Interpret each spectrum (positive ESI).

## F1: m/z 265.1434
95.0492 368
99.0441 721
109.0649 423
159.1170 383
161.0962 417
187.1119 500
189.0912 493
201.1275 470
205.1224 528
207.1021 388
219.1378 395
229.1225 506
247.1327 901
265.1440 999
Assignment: The ion is C15H21O4+. Eluted at 5.5 min.

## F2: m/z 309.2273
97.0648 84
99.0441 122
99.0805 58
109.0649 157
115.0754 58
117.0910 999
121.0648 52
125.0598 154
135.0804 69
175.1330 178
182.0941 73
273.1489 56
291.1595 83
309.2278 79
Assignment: Fragments: 175.1330 C9H19O3+, 117.0910 C6H13O2+, 109.0649 C7H9O+. Ion C15H33O6+, likely [M+H]+ of C15H32O6; structure open. Eluted at 5.6 min.

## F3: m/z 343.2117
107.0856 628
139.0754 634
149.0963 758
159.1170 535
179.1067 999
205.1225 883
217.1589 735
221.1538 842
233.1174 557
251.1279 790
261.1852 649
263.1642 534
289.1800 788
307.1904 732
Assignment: Ion C18H31O6+, likely [M+H]+ of C18H30O6; structure open. Eluted at 5.6 min.

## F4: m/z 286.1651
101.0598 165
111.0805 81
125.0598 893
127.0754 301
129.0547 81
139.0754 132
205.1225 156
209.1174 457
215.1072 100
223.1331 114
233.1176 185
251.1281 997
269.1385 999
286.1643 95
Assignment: Ion C14H24NO5+, likely [M+NH4]+ of C14H20O5; structure open. Eluted at 5.6 min.
Ranked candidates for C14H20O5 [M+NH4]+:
CC1(C2CCC(C3(C)CCC(=O)O3)O2)CCC(=O)O1: 47%
none of these: 53%

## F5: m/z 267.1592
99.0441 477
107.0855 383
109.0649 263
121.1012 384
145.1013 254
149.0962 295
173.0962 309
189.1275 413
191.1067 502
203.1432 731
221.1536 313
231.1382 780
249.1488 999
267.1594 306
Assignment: The ion is C15H23O4+. Eluted at 5.6 min.

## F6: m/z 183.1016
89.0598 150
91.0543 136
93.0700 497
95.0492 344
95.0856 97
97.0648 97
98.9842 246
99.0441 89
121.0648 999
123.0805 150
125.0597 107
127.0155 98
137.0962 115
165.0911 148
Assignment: The ion is C10H15O3+. Eluted at 5.6 min.

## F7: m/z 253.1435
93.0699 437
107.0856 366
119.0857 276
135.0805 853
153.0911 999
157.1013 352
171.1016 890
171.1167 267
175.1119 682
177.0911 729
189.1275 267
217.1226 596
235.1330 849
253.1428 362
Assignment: Ion C14H21O4+, likely [M+H]+ of C14H20O4; structure open. Eluted at 5.6 min.

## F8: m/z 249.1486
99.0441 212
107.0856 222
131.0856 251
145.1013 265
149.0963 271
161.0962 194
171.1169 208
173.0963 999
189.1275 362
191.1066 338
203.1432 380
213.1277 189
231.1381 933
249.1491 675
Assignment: The ion is C15H21O3+. Eluted at 5.6 min.

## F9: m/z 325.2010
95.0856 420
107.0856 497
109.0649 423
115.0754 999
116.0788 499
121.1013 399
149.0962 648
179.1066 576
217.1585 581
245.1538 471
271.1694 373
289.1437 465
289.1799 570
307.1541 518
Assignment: The ion is C18H29O5+. Eluted at 5.6 min.

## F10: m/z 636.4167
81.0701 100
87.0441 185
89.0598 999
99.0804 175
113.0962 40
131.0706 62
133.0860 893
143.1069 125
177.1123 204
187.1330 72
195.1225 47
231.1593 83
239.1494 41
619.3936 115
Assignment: Fragment formulas: 177.1123 C8H17O4+, 133.0860 C6H13O3+, 89.0598 C4H9O2+. Ion C28H62NO14+, likely [M+NH4]+ of C28H58O14; structure open. Eluted at 5.6 min.

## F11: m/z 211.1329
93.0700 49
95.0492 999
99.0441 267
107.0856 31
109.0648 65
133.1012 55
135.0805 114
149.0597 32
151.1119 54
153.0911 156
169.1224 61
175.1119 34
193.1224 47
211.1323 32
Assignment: Peaks explained: 169.1224 C10H17O2+, 153.0911 C9H13O2+, 135.0805 C9H11O+, 109.0648 C7H9O+, 99.0441 C5H7O2+, 95.0492 C6H7O+. The ion is C12H19O3+. Eluted at 5.7 min.

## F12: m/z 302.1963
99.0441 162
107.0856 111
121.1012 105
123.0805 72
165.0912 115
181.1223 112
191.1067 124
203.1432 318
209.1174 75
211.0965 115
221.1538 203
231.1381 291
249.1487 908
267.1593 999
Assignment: Fragments: 267.1593 C15H23O4+, 249.1487 C15H21O3+, 203.1432 C14H19O+. Ion C15H28NO5+, likely [M+NH4]+ of C15H24O5; structure open. Eluted at 5.7 min.

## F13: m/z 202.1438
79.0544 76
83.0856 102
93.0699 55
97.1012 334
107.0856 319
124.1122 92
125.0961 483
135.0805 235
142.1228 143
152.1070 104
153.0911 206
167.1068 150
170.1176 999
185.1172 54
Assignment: Ion C10H20NO3+, likely [M+H]+ of C10H19NO3; structure open. Class: Fatty Acyls. Eluted at 5.7 min.
Ranked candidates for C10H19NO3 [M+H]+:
methyl 9-amino-9-oxononanoate, COC(=O)CCCCCCCC(N)=O: 42%
10-amino-10-oxodecanoic acid, NC(=O)CCCCCCCCC(=O)O: 3%
8-amino-3,6-dimethyl-8-oxooctanoic acid, CC(CCC(C)CC(=O)O)CC(N)=O: 3%
none of these: 52%

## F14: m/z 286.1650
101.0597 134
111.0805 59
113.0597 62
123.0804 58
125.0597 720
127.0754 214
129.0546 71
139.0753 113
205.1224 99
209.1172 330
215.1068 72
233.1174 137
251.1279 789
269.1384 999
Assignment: Main product ions: 269.1384 C14H21O5+, 251.1279 C14H19O4+, 125.0597 C7H9O2+. Ion C14H24NO5+, likely [M+NH4]+ of C14H20O5; structure open. Eluted at 5.7 min.
Ranked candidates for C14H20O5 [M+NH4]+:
CC1(C2CCC(C3(C)CCC(=O)O3)O2)CCC(=O)O1: 47%
none of these: 53%

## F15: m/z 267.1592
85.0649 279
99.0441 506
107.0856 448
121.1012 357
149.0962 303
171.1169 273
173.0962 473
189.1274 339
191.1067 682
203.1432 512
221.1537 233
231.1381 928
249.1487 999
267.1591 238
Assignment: The ion is C15H23O4+. Eluted at 5.7 min.

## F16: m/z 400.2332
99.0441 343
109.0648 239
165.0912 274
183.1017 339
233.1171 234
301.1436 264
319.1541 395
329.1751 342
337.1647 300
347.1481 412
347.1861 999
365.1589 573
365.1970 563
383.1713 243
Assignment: Ion C20H34NO7+, likely [M+NH4]+ of C20H30O7; structure open. Eluted at 5.7 min.

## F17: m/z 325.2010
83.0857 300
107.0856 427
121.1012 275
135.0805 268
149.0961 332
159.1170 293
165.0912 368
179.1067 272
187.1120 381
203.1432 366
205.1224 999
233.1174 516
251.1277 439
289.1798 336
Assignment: The ion is C18H29O5+. Eluted at 5.7 min.

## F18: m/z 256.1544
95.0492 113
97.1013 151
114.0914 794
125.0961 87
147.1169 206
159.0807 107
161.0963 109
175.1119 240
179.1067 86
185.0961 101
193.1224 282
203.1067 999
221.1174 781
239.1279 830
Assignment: The ion is C13H22NO4+. Eluted at 5.8 min.

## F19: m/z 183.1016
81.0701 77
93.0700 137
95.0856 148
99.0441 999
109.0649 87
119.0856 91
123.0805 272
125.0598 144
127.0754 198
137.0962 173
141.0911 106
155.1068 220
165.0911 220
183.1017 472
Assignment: Fragment formulas: 165.0911 C10H13O2+, 155.1068 C9H15O2+, 127.0754 C7H11O2+, 99.0441 C5H7O2+. The ion is C10H15O3+. Possibly formed in the source. Eluted at 5.8 min.

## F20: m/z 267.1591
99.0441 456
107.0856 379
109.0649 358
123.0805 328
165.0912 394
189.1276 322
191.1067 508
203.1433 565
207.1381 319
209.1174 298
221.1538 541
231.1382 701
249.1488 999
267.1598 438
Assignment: Main product ions: 249.1488 C15H21O3+, 231.1382 C15H19O2+, 203.1433 C14H19O+. The ion is C15H23O4+. Class: Prenol lipids. Eluted at 5.8 min.

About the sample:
Source given for the study: environmental samples
Instrument: Q Exactive
Study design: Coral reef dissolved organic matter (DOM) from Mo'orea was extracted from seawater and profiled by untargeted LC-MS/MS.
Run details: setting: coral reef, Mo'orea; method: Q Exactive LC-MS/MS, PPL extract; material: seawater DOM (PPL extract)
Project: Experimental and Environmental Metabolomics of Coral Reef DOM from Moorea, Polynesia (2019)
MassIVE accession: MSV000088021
